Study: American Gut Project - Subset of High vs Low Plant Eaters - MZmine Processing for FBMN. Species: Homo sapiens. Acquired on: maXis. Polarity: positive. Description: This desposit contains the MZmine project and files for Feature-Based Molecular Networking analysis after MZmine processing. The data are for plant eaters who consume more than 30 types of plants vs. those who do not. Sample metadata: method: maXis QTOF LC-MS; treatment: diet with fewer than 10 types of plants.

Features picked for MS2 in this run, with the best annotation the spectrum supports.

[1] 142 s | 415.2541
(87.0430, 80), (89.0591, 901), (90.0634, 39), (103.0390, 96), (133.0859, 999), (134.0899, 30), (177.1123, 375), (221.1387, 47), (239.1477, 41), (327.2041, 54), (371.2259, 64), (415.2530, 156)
Putatively Nonaethylene glycol (C18H38O10, [M+H]+): OCCOCCOCCOCCOCCOCCOCCOCCOCCO. Compound class: Organooxygen compounds.

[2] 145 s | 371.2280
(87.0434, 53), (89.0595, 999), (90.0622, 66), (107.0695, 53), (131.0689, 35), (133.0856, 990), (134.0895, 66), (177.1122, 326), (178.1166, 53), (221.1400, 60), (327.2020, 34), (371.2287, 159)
Fragments: 133.0856 C6H13O3+, 89.0595 C4H9O2+. The ion is C16H35O9+. Class: Organooxygen compounds.

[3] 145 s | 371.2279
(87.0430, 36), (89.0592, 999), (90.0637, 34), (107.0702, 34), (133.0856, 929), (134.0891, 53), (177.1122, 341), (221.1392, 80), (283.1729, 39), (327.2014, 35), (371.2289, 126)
Fragments: 133.0856 C6H13O3+, 89.0592 C4H9O2+. The ion is C16H35O9+. Class: Organooxygen compounds.

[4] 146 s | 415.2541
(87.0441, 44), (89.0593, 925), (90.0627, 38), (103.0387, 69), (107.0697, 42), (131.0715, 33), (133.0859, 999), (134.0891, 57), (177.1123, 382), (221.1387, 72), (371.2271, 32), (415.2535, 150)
Peaks explained: 177.1123 C8H17O4+, 133.0859 C6H13O3+, 89.0593 C4H9O2+. C18H38O10, seen as [M+H]+. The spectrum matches Nonaethylene glycol, OCCOCCOCCOCCOCCOCCOCCOCCOCCO (MSI level 2). Class: Organooxygen compounds.

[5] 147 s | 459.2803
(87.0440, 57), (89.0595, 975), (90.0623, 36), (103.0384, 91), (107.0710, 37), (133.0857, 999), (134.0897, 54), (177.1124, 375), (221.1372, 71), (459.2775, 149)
Fragments: 221.1372 C10H21O5+, 177.1124 C8H17O4+, 133.0857 C6H13O3+, 89.0595 C4H9O2+. Tentative: decaethylene glycol (C20H42O11, [M+H]+), OCCOCCOCCOCCOCCOCCOCCOCCOCCOCCO, or a close isomer. (Organic oxygen compounds > Organooxygen compounds)

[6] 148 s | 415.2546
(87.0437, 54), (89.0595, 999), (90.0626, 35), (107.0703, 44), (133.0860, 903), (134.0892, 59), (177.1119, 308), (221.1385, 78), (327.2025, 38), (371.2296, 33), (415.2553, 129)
Main product ions: 221.1385 C10H21O5+, 177.1119 C8H17O4+, 133.0860 C6H13O3+, 107.0703 C4H11O3+, 89.0595 C4H9O2+, 87.0437 C4H7O2+. Nonaethylene glycol, C18H38O10, [M+H]+, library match (level 2). SMILES OCCOCCOCCOCCOCCOCCOCCOCCOCCO. Belongs to Organic oxygen compounds > Organooxygen compounds.

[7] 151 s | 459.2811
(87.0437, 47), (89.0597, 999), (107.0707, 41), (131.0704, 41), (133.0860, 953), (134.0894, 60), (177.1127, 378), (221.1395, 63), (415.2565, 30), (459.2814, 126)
Main product ions: 177.1127 C8H17O4+, 133.0860 C6H13O3+, 89.0597 C4H9O2+. Level 3: C20H42O11 | [M+H]+ | decaethylene glycol or isomer | C(COCCOCCOCCOCCOCCOCCO)OCCOCCOCCO. Class: Organic oxygen compounds > Organooxygen compounds.

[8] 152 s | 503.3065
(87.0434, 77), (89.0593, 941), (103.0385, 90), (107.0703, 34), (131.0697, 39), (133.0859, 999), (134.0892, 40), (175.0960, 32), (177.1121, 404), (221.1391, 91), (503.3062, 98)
Peaks explained: 177.1121 C8H17O4+, 133.0859 C6H13O3+, 89.0593 C4H9O2+. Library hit: undecaethylene glycol; C22H46O12; [M+H]+; OCCOCCOCCOCCOCCOCCOCCOCCOCCOCCOCCO. Compound class: Organic oxygen compounds / Organooxygen compounds.

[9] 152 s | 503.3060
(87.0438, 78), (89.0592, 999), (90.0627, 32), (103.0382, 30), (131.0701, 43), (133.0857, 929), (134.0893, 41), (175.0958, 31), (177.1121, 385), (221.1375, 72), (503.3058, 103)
Main product ions: 133.0857 C6H13O3+, 89.0592 C4H9O2+. C22H46O12, seen as [M+H]+. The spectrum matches undecaethylene glycol, OCCOCCOCCOCCOCCOCCOCCOCCOCCOCCOCCO (MSI level 2). Compound class: Organooxygen compounds.

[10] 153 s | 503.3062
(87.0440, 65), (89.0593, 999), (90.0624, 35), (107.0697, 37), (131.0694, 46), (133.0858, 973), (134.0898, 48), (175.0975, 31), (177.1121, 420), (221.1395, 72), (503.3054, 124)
Level 2: undecaethylene glycol | C22H46O12 | [M+H]+ | OCCOCCOCCOCCOCCOCCOCCOCCOCCOCCOCCO. Belongs to Organic oxygen compounds > Organooxygen compounds.

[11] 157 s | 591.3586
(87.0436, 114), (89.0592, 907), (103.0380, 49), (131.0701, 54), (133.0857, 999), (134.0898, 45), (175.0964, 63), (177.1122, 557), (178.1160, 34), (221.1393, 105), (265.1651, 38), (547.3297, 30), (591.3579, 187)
Main product ions: 221.1393 C10H21O5+, 177.1122 C8H17O4+, 175.0964 C8H15O4+, 133.0857 C6H13O3+, 89.0592 C4H9O2+, 87.0436 C4H7O2+. Level 2: HO-PEG13-OH | C26H54O14 | [M+H]+ | OCCOCCOCCOCCOCCOCCOCCOCCOCCOCCOCCOCCOCCO

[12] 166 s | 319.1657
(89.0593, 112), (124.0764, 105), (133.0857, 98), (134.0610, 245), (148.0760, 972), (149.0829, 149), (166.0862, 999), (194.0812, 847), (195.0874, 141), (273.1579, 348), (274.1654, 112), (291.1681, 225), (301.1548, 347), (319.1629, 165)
Fragments: 166.0862 C9H12NO2+, 148.0760 C9H10NO+. Ion C17H23N2O4+, likely [M+H]+ of C17H22N2O4; structure open.

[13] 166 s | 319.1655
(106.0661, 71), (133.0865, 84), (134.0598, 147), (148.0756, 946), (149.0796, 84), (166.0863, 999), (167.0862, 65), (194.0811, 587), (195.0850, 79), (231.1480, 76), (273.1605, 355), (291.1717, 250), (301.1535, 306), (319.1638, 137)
Fragment formulas: 194.0811 C10H12NO3+, 166.0863 C9H12NO2+, 148.0756 C9H10NO+. The ion is C17H23N2O4+.

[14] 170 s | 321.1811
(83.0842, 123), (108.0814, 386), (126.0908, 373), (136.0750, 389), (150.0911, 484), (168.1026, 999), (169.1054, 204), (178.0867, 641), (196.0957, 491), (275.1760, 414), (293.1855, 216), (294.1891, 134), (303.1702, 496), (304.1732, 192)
Assigned ions: 303.1702 C17H23N2O3+, 178.0867 C10H12NO2+, 168.1026 C9H14NO2+. The ion is C17H25N2O4+.

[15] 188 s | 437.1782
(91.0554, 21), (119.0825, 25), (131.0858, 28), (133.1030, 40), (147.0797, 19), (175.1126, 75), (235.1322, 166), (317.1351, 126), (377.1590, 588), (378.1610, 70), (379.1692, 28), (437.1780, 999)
Fragment formulas: 377.1590 C20H25O7+, 235.1322 C14H19O3+. Ion C20H30NaO9+, likely [M+Na]+ of C20H30O9; structure open. Class: Carboxylic acids and derivatives.
Possible structures for C20H30O9 [M+Na]+ (probability): C=C(CCOC(C)=O)CC1CC(OC(C)=O)C(OC(C)=O)C(CCOC(C)=O)O1, p=0.11 | CC(=O)OC(C)CC(CC(CC1CC2CC(CC(=O)O2)O1)OC(C)=O)OC(C)=O (in silico), p=0.09 | CC(=O)OC(C)CC(CC(CC1CC(OC(C)=O)C=CO1)OC(C)=O)OC(C)=O (in silico), p=0.05 | C=CC(CC(COC(C)=O)OC(C)=O)OC(C=C)CC(COC(C)=O)OC(C)=O, p=0.04 | something else, p=0.71

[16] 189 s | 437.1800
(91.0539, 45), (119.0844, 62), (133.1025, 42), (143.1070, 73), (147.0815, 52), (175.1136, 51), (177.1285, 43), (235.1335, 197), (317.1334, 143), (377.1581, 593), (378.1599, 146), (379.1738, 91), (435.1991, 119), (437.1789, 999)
Assigned ions: 317.1334 C16H22NaO5+, 235.1335 C14H19O3+, 143.1070 C8H15O2+, 119.0844 C9H11+, 91.0539 C7H7+. Ion C20H30NaO9+, likely [M+Na]+ of C20H30O9; structure open. Class: Carboxylic acids and derivatives.
Possible structures for C20H30O9 [M+Na]+ (probability): C=C(CCOC(C)=O)CC1CC(OC(C)=O)C(OC(C)=O)C(CCOC(C)=O)O1, p=0.11 | CC(=O)OC(C)CC(CC(CC1CC2CC(CC(=O)O2)O1)OC(C)=O)OC(C)=O (in silico), p=0.09 | CC(=O)OC(C)CC(CC(CC1CC(OC(C)=O)C=CO1)OC(C)=O)OC(C)=O (in silico), p=0.05 | C=CC(CC(COC(C)=O)OC(C)=O)OC(C=C)CC(COC(C)=O)OC(C)=O, p=0.04 | something else, p=0.71

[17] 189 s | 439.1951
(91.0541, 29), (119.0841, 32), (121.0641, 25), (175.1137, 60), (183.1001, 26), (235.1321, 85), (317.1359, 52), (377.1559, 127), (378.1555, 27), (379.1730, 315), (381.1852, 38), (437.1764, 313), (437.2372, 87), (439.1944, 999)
Assigned ions: 377.1559 C18H26NaO7+, 235.1321 C14H19O3+, 183.1001 C10H15O3+, 91.0541 C7H7+. Ion C20H32NaO9+, likely [M+Na]+ of C20H32O9; structure open.

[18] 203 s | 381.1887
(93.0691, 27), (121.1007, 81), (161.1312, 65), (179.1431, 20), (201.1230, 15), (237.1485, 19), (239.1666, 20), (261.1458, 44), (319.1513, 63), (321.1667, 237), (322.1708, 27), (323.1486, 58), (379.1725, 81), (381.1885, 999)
Peaks explained: 321.1667 C16H26NaO5+, 319.1513 C16H24NaO5+, 161.1312 C12H17+, 121.1007 C9H13+. Ion C18H30NaO7+, likely [M+Na]+ of C18H30O7; structure open.
Possible structures for C18H30O7 [M+Na]+ (probability): 2-[6-(2,4-diacetyloxybutyl)-3-methyloxan-2-yl]ethyl acetate, CC(=O)OCCC(CC1CCC(C)C(CCOC(C)=O)O1)OC(C)=O, p=0.16 | something else, p=0.84

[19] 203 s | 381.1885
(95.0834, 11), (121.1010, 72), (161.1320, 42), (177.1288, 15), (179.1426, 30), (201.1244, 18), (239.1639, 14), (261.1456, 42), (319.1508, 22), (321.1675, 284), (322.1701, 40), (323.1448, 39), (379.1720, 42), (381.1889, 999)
Fragments: 323.1448 C15H24NaO6+, 319.1508 C16H24NaO5+, 261.1456 C14H22NaO3+, 179.1426 C12H19O+, 161.1320 C12H17+, 121.1010 C9H13+. Ion C18H30NaO7+, likely [M+Na]+ of C18H30O7; structure open.
Possible structures for C18H30O7 [M+Na]+ (probability): 2-[6-(2,4-diacetyloxybutyl)-3-methyloxan-2-yl]ethyl acetate, CC(=O)OCCC(CC1CCC(C)C(CCOC(C)=O)O1)OC(C)=O, p=0.16 | something else, p=0.84

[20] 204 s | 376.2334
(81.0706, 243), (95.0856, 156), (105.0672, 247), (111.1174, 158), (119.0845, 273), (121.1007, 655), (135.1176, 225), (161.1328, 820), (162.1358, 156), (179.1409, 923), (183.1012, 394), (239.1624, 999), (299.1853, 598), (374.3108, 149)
Peaks explained: 239.1624 C14H23O3+, 161.1328 C12H17+, 121.1007 C9H13+. Ion C18H34NO7+, likely [M+NH4]+ of C18H30O7; structure open.

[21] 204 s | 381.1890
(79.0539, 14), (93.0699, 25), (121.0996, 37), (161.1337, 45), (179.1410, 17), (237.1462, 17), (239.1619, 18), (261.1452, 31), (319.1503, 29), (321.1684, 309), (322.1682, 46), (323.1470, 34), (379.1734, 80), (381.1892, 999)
Main product ions: 319.1503 C16H24NaO5+, 261.1452 C14H22NaO3+. Ion C18H30NaO7+, likely [M+Na]+ of C18H30O7; structure open. Class: Carboxylic acids and derivatives.
Possible structures for C18H30O7 [M+Na]+ (probability): 2-[6-(2,4-diacetyloxybutyl)-3-methyloxan-2-yl]ethyl acetate, CC(=O)OCCC(CC1CCC(C)C(CCOC(C)=O)O1)OC(C)=O, p=0.19 | something else, p=0.81

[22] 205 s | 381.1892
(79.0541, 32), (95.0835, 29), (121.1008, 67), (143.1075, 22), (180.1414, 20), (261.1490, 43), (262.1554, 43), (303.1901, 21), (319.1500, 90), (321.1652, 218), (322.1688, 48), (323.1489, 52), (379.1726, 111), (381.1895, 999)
Peaks explained: 321.1652 C16H26NaO5+, 319.1500 C16H24NaO5+, 261.1490 C16H21O3+, 121.1008 C9H13+. Ion C18H30NaO7+, likely [M+Na]+ of C18H30O7; structure open.
Possible structures for C18H30O7 [M+Na]+ (probability): 2-[6-(2,4-diacetyloxybutyl)-3-methyloxan-2-yl]ethyl acetate, CC(=O)OCCC(CC1CCC(C)C(CCOC(C)=O)O1)OC(C)=O, p=0.15 | something else, p=0.85

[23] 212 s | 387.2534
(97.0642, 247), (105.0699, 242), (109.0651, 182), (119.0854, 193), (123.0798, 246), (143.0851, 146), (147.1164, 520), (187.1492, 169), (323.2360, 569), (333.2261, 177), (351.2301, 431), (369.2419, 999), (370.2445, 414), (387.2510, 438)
Ion C24H35O4+, likely [M+H]+ of C24H34O4; structure open. Class: Steroids and steroid derivatives.
Possible structures for C24H34O4 [M+H]+ (probability): 3,12-Dioxochol-4-en-24-oic Acid, CC(CCC(=O)O)C1CCC2C3CCC4=CC(=O)CCC4(C)C3CC(=O)C12C, p=0.40 | CC12CCC(=O)C=C1CCC1C2CCC2(C)C1C1CCC1C2(O)CCC(=O)O, p=0.03 | something else, p=0.57

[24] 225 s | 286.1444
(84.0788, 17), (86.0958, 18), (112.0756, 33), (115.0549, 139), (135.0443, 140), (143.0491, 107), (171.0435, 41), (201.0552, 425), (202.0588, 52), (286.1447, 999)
The precursor loses C5H11N (piperidine) to 201.0552. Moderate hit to Piperine, O=C(C=CC=Cc1ccc2c(c1)OCO2)N1CCCCC1; C17H19NO3 as [M+H]+. The formula is firmer than the structure. Compound class: Alkaloids and derivatives.

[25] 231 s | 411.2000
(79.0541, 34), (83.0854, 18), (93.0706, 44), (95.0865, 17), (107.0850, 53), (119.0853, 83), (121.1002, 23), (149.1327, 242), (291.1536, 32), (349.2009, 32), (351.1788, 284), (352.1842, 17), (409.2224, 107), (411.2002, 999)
Fragment formulas: 149.1327 C11H17+, 121.1002 C9H13+, 119.0853 C9H11+, 107.0850 C8H11+, 93.0706 C7H9+, 79.0541 C6H7+. Ion C19H32NaO8+, likely [M+Na]+ of C19H32O8; structure open. Class: Carboxylic acids and derivatives.

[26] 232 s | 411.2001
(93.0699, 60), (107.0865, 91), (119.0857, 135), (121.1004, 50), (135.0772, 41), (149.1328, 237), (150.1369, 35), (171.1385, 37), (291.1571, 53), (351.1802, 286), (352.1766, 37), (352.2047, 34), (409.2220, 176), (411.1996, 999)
Peaks explained: 351.1802 C19H27O6+, 149.1328 C11H17+. Ion C19H32NaO8+, likely [M+Na]+ of C19H32O8; structure open. Class: Carboxylic acids and derivatives.

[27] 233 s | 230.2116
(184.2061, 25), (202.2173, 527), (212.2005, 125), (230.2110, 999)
Ion C13H28NO2+, likely [M+H]+ of C13H27NO2; structure open.

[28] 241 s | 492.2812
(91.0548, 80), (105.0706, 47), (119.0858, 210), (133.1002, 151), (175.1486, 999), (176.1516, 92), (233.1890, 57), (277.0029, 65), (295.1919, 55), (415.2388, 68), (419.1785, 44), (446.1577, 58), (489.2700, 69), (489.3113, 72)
Fragments: 233.1890 C16H25O+, 175.1486 C13H19+, 133.1002 C10H13+, 119.0858 C9H11+, 105.0706 C8H9+, 91.0548 C7H7+. Ion C23H42NO10+, likely [M+NH4]+ of C23H38O10; structure open. Class: Carboxylic acids and derivatives.

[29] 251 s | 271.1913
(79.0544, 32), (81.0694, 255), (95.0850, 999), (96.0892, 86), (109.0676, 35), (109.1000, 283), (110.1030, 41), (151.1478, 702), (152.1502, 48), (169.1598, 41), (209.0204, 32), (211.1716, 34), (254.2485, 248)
Assigned ions: 151.1478 C11H19+, 109.1000 C8H13+, 95.0850 C7H11+. Ion C15H27O4+, likely [M+H]+ of C15H26O4; structure open.
Possible structures for C15H26O4 [M+H]+ (probability): [(Z)-2-acetyloxyundec-5-enyl] acetate, CCCCCC=CCCC(COC(C)=O)OC(C)=O, p=0.08 | CC(=O)OCCC1C(C)(C)CCCC1(C)OC(C)=O, p=0.04 | CCCCCC=CCC(CCOC(C)=O)OC(C)=O (in silico), p=0.03 | something else, p=0.85

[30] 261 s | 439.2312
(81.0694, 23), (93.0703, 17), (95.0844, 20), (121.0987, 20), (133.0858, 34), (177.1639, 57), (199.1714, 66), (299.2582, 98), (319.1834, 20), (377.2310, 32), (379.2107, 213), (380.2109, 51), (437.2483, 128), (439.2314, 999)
Assigned ions: 299.2582 C18H35O3+, 177.1639 C13H21+. Ion C21H36NaO8+, likely [M+Na]+ of C21H36O8; structure open.
